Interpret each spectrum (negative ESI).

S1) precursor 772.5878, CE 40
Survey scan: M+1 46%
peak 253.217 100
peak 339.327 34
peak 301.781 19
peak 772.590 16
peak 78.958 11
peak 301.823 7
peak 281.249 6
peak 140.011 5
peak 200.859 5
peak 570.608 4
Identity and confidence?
Lipid: PE 16:1_22:0 (C43H84NO8P, [M-H]-). Double-bond positions are not determined. Retention 7.5 min.
Annotated peaks: m/z 78.958 O3P- | m/z 140.011 C2H7NO4P- | m/z 253.217 C16H29O2- | m/z 281.249 C18H33O2- | m/z 339.327 C22H43O2- | m/z 772.590 C43H83NO8P- precursor

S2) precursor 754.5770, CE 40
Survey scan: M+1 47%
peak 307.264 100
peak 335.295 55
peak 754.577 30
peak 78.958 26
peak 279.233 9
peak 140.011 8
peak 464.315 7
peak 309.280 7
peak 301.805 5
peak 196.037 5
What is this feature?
Ion C43H81NO7P-, likely [M-H]- of C43H82NO7P; structure open. Retention 7.3 min.
Annotated peaks: m/z 140.011 C2H7NO4P- | m/z 196.037 C5H11NO5P- | m/z 279.233 C18H31O2- | m/z 307.264 C20H35O2- | m/z 309.280 C20H37O2- | m/z 335.295 C22H39O2- | m/z 464.315 C23H47NO6P- | m/z 754.577 C43H81NO7P- precursor

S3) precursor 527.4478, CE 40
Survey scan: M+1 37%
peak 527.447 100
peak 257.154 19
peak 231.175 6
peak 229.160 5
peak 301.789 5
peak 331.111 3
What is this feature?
Composition C35H59O3-; not identified further. Retention 7.4 min.
Annotated peaks: m/z 229.160 C16H21O- | m/z 231.175 C16H23O- | m/z 257.154 C17H21O2- | m/z 527.447 C35H59O3- precursor
Candidates for C35H60O3 [M-H]-, with the chance of each: CCCCCCCCCCCCCCCCCCOC(=O)C=Cc1cc(C(C)(C)C)cc(C(C)(C)C)c1O (0.22) | CCCCCCCCCCCCCCCCCCOC(=O)C=Cc1cc(C(C)(C)C)c(O)c(C(C)(C)C)c1 (0.08) | CCCCCCCCCCCCCCCCCCOC(=O)CCc1cc(C(C)(C)C)c(O)c2c1CCCC2 (0.04) | CCCCCCCCCCCCCCCC(CC)OC(=O)C=Cc1cc(C(C)(C)C)c(O)c(C(C)(C)C)c1 (0.03) | something else (0.63)

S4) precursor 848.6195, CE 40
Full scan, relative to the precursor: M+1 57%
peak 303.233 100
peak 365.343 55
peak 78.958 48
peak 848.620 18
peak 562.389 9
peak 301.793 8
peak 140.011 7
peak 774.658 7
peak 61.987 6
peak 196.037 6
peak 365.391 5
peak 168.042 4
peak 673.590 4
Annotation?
phosphatidylethanolamine; PE 20:4_24:1; C49H88NO8P; [M-H]-. Double-bond positions are not determined. Retention 7.4 min.
Annotated peaks: m/z 140.011 C2H7NO4P- | m/z 168.042 C4H11NO4P- | m/z 303.233 C20H31O2- | m/z 365.343 C24H45O2- | m/z 562.389 C29H57NO7P- | m/z 673.590 C40H82O5P- loss of C9H5NO3 | m/z 848.620 C49H87NO8P- precursor

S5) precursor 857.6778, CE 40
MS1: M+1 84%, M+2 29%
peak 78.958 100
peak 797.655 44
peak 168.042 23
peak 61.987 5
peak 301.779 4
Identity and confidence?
sphingomyelin; SM 42:2;O2; C47H93N2O6P; [M+HCOO]-. Sum composition; the individual chains are not resolved. Retention 7.2 min.
Annotated peaks: m/z 168.042 C4H11NO4P- | m/z 797.655 C46H90N2O6P- loss of C2H4O2

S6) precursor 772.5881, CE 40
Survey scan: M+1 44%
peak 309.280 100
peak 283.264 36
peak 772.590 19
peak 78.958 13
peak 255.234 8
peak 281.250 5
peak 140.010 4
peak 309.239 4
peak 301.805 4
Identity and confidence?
Fragments are those of a phosphatidylethanolamine. Mass fits PE 18:0_20:1, C43H84NO8P, as [M-H]-. Double-bond positions are not determined. Retention 7.3 min.
Annotated peaks: m/z 255.234 C16H31O2- | m/z 283.264 C18H35O2- | m/z 309.280 C20H37O2- | m/z 772.590 C43H83NO8P- precursor

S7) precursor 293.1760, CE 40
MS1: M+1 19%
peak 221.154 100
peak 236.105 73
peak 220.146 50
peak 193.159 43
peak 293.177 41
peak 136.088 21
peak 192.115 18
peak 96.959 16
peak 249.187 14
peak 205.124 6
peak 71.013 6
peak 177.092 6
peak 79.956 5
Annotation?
Level 4: C17H25O4-. Retention 7.3 min.
Annotated peaks: m/z 136.088 C9H12O-• | m/z 177.092 C11H13O2- loss of C6H12O2 | m/z 192.115 C12H16O2-• | m/z 193.159 C13H21O- loss of C4H4O3 | m/z 205.124 C13H17O2- loss of C4H8O2 | m/z 220.146 C14H20O2-• | m/z 221.154 C14H21O2- loss of C3H4O2 | m/z 236.105 C13H16O4-• | m/z 249.187 C16H25O2- loss of CO2 | m/z 293.177 C17H25O4- precursor

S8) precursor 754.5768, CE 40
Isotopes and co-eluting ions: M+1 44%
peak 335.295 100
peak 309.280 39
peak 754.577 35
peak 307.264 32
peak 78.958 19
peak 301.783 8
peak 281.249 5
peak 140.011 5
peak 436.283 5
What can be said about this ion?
Ion C43H81NO7P-, likely [M-H]- of C43H82NO7P; structure open. Retention 7.1 min.
Annotated peaks: m/z 281.249 C18H33O2- | m/z 307.264 C20H35O2- | m/z 309.280 C20H37O2- | m/z 335.295 C22H39O2- | m/z 436.283 C21H43NO6P- | m/z 754.577 C43H81NO7P- precursor

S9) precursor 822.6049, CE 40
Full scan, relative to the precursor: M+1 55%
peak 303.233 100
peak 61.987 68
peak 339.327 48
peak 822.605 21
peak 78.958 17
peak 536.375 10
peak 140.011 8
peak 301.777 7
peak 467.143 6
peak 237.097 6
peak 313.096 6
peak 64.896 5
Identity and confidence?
[M-H]- of PE 20:4_22:0, C47H86NO8P (rule-based lipid annotation). Chain lengths come from the fragments; sn-positions and double-bond positions are open. Retention 7.4 min.
Annotated peaks: m/z 78.958 O3P- | m/z 140.011 C2H7NO4P- | m/z 303.233 C20H31O2- | m/z 339.327 C22H43O2- | m/z 822.605 C47H85NO8P- precursor

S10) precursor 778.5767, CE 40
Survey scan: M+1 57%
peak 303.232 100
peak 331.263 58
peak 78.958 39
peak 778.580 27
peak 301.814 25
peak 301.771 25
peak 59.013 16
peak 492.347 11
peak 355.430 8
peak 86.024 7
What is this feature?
Lipid PE O-40:5 (C45H82NO7P, [M-H]-); chains and positions are not fixed. Retention 7.1 min.
Annotated peaks: m/z 86.024 C3H4NO2- | m/z 303.232 C20H31O2- | m/z 331.263 C22H35O2- | m/z 492.347 C25H51NO6P- | m/z 778.580 C45H81NO7P- precursor

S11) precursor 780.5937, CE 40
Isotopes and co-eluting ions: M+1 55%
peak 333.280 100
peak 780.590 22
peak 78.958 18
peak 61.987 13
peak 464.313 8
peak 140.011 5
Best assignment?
Composition C45H83NO7P-; not identified further. Retention 7.4 min.
Annotated peaks: m/z 140.011 C2H7NO4P- | m/z 333.280 C22H37O2- | m/z 780.590 C45H83NO7P- precursor

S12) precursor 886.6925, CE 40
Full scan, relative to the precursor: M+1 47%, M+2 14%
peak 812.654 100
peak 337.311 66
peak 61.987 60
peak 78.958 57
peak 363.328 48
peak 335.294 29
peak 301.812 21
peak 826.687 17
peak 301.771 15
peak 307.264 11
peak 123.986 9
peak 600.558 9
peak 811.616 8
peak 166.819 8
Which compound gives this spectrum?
Composition C50H97NO9P-; not identified further. Retention 7.7 min.
Annotated peaks: m/z 307.264 C20H35O2- | m/z 335.294 C22H39O2- | m/z 337.311 C22H41O2- | m/z 600.558 C36H74NO5- | m/z 812.654 C47H91NO7P- loss of C3H6O2

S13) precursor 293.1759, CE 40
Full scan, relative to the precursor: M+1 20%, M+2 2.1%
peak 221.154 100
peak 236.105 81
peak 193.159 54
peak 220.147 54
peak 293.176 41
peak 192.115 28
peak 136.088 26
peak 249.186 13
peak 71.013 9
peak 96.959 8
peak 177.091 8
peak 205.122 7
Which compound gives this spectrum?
Level 4: C17H25O4-. Retention 7.2 min.
Annotated peaks: m/z 177.091 C11H13O2- loss of C6H12O2 | m/z 192.115 C12H16O2-• | m/z 193.159 C13H21O- loss of C4H4O3 | m/z 205.122 C13H17O2- loss of C4H8O2 | m/z 220.147 C14H20O2-• | m/z 221.154 C14H21O2- loss of C3H4O2 | m/z 236.105 C13H16O4-• | m/z 249.186 C16H25O2- loss of CO2 | m/z 293.176 C17H25O4- precursor

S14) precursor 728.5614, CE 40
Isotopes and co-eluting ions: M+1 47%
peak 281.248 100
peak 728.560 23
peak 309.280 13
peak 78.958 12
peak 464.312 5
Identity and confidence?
Composition C41H79NO7P-; not identified further. Retention 7.1 min.
Annotated peaks: m/z 281.248 C18H33O2- | m/z 309.280 C20H37O2- | m/z 728.560 C41H79NO7P- precursor

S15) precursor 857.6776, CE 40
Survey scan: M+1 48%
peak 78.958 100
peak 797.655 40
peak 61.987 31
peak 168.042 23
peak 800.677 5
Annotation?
[M+HCOO]- of SM 42:2;O2, C47H93N2O6P (rule-based lipid annotation). Retention 7.3 min.
Annotated peaks: m/z 168.042 C4H11NO4P- | m/z 797.655 C46H90N2O6P- loss of C2H4O2

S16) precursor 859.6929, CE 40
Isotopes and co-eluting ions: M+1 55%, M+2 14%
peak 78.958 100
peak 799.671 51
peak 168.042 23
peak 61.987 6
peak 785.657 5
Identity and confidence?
sphingomyelin; SM 42:1;O2; C47H95N2O6P; [M+HCOO]-. Retention 7.4 min.
Annotated peaks: m/z 168.042 C4H11NO4P- | m/z 799.671 C46H92N2O6P- loss of C2H4O2

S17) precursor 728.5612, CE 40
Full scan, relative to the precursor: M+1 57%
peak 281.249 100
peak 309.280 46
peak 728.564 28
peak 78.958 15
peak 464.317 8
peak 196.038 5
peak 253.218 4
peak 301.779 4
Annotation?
Lipid PE O-36:2 (C41H80NO7P, [M-H]-); chains and positions are not fixed. Retention 7.2 min.
Annotated peaks: m/z 196.038 C5H11NO5P- | m/z 253.218 C16H29O2- | m/z 281.249 C18H33O2- | m/z 309.280 C20H37O2- | m/z 728.564 C41H79NO7P- precursor

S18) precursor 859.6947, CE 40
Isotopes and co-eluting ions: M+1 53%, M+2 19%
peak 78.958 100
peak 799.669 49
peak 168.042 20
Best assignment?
[M+HCOO]- of SM 42:1;O2, C47H95N2O6P (rule-based lipid annotation). Only the total of carbons and double bonds is known. Retention 7.3 min.
Annotated peaks: m/z 168.042 C4H11NO4P- | m/z 799.669 C46H92N2O6P- loss of C2H4O2

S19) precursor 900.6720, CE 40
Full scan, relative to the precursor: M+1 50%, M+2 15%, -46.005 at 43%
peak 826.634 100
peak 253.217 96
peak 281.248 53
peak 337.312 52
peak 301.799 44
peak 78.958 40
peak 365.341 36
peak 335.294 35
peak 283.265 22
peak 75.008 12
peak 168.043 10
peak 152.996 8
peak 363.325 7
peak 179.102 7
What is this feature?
Lipid: PC 40:2 (C48H92NO8P, [M+CH3COO]-). Retention 7.3 min.
Annotated peaks: m/z 152.996 C3H6O5P- | m/z 168.043 C4H11NO4P- | m/z 253.217 C16H29O2- | m/z 281.248 C18H33O2- | m/z 365.341 C24H45O2- | m/z 826.634 C47H89NO8P- loss of C3H6O2

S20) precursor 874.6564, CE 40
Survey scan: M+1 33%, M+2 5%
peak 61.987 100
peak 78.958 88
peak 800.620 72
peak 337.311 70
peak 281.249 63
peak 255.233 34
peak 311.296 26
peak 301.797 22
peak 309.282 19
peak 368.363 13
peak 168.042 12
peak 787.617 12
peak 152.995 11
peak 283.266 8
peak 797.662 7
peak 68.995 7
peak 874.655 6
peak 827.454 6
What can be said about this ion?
Fragments are those of a phosphatidylcholine. Mass fits PC 38:1, C46H90NO8P, as [M+CH3COO]-. Only the total of carbons and double bonds is known. Retention 7.3 min.
Annotated peaks: m/z 152.995 C3H6O5P- | m/z 168.042 C4H11NO4P- | m/z 255.233 C16H31O2- | m/z 281.249 C18H33O2- | m/z 311.296 C20H39O2- | m/z 337.311 C22H41O2- | m/z 874.655 C48H93NO10P- precursor

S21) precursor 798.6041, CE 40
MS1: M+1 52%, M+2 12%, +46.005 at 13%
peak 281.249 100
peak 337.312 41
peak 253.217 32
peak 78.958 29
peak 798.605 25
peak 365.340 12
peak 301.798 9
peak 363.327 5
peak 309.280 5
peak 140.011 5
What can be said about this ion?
Head-group and chain ions give phosphatidylethanolamine: PE 18:1_22:1, C45H86NO8P, [M-H]-. Double-bond positions are not determined. Retention 7.3 min.
Annotated peaks: m/z 253.217 C16H29O2- | m/z 281.249 C18H33O2- | m/z 309.280 C20H37O2- | m/z 337.312 C22H41O2- | m/z 363.327 C24H43O2- | m/z 798.605 C45H85NO8P- precursor

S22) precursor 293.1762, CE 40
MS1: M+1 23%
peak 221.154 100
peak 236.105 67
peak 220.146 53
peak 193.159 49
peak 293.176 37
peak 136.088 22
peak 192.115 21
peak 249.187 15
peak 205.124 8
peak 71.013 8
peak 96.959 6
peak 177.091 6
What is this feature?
Formula only (level 4): ion C17H25O4-; adduct uncertain. Retention 7.4 min.
Annotated peaks: m/z 71.013 C3H3O2- | m/z 136.088 C9H12O-• | m/z 177.091 C11H13O2- loss of C6H12O2 | m/z 192.115 C12H16O2-• | m/z 193.159 C13H21O- loss of C4H4O3 | m/z 205.124 C13H17O2- loss of C4H8O2 | m/z 220.146 C14H20O2-• | m/z 221.154 C14H21O2- loss of C3H4O2 | m/z 236.105 C13H16O4-• | m/z 249.187 C16H25O2- loss of CO2 | m/z 293.176 C17H25O4- precursor

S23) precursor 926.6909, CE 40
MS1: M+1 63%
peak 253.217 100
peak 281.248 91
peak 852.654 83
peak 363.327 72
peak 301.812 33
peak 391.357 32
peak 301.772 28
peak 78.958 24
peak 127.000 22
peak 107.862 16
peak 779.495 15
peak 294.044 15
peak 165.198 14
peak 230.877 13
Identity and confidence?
Ion C52H97NO10P-, likely [M+CH3COO]- of C50H94NO8P; structure open. Likely class: Glycerophospholipids. Retention 7.2 min.
Annotated peaks: m/z 78.958 O3P- | m/z 253.217 C16H29O2- | m/z 281.248 C18H33O2- | m/z 294.044 C17H11O3P-• | m/z 363.327 C24H43O2- | m/z 391.357 C26H47O2-

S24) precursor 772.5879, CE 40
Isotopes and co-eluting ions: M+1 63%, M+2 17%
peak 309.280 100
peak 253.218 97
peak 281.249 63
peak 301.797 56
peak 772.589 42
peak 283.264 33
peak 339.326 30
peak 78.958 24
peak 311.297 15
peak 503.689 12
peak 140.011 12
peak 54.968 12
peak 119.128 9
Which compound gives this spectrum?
Lipid: PE 38:1 (C43H84NO8P, [M-H]-). Retention 7.4 min.
Annotated peaks: m/z 140.011 C2H7NO4P- | m/z 253.218 C16H29O2- | m/z 281.249 C18H33O2- | m/z 283.264 C18H35O2- | m/z 309.280 C20H37O2- | m/z 339.326 C22H43O2- | m/z 772.589 C43H83NO8P- precursor

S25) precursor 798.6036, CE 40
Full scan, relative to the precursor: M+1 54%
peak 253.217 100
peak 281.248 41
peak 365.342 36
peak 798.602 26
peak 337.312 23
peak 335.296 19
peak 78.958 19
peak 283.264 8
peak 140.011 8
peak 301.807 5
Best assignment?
Level 3: PE 40:2 | C45H86NO8P | [M-H]-. Retention 7.5 min.
Annotated peaks: m/z 140.011 C2H7NO4P- | m/z 253.217 C16H29O2- | m/z 281.248 C18H33O2- | m/z 283.264 C18H35O2- | m/z 335.296 C22H39O2- | m/z 337.312 C22H41O2- | m/z 365.342 C24H45O2- | m/z 798.602 C45H85NO8P- precursor

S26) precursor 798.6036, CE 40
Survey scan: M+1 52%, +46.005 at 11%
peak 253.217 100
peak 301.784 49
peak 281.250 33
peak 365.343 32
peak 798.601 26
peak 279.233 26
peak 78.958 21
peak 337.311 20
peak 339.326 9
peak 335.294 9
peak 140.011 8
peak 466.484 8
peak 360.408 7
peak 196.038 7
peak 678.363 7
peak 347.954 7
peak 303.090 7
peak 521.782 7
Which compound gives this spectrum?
Fragments are those of a phosphatidylethanolamine. Mass fits PE 40:2, C45H86NO8P, as [M-H]-. Sum composition; the individual chains are not resolved. Retention 7.6 min.
Annotated peaks: m/z 78.958 O3P- | m/z 140.011 C2H7NO4P- | m/z 196.038 C5H11NO5P- | m/z 253.217 C16H29O2- | m/z 279.233 C18H31O2- | m/z 337.311 C22H41O2- | m/z 339.326 C22H43O2- | m/z 365.343 C24H45O2- | m/z 798.601 C45H85NO8P- precursor

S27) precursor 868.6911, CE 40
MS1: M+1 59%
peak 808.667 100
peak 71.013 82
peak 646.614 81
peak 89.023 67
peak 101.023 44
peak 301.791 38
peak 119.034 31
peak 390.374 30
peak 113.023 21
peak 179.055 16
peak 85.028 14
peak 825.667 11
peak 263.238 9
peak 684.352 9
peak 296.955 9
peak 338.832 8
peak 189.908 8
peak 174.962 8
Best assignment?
Ion C50H94NO10-, likely [M+CH3COO]- of C48H91NO8; structure open. Likely class: Sphingolipids. Retention 7.3 min.
Annotated peaks: m/z 113.023 C5H5O3- | m/z 119.034 C4H7O4- | m/z 179.055 C6H11O6- | m/z 263.238 C18H31O- | m/z 390.374 C26H48NO- | m/z 646.614 C42H80NO3- | m/z 808.667 C48H90NO8- loss of C2H4O2 | m/z 825.667 C48H91NO9-•

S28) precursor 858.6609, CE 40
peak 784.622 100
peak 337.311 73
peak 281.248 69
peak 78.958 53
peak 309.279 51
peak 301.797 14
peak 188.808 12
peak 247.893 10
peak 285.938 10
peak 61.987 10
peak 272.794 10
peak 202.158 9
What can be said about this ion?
Composition C48H93NO9P-; not identified further. Retention 7.5 min.
Annotated peaks: m/z 281.248 C18H33O2- | m/z 309.279 C20H37O2- | m/z 337.311 C22H41O2- | m/z 784.622 C45H87NO7P- loss of C3H6O2

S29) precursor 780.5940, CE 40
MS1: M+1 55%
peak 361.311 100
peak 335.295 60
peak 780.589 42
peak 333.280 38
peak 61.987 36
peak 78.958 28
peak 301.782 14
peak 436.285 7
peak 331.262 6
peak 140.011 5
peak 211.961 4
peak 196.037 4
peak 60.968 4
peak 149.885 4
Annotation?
Composition C45H83NO7P-; not identified further. Retention 7.3 min.
Annotated peaks: m/z 196.037 C5H11NO5P- | m/z 333.280 C22H37O2- | m/z 335.295 C22H39O2- | m/z 361.311 C24H41O2- | m/z 780.589 C45H83NO7P- precursor

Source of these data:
Source: Homo sapiens
Instrument: Thermo Q Exactive HF hybrid Orbitrap
Strain: A549
Treatment: mock infection (DMEM only)
Time: 4 days
Material: A549 cells
Title: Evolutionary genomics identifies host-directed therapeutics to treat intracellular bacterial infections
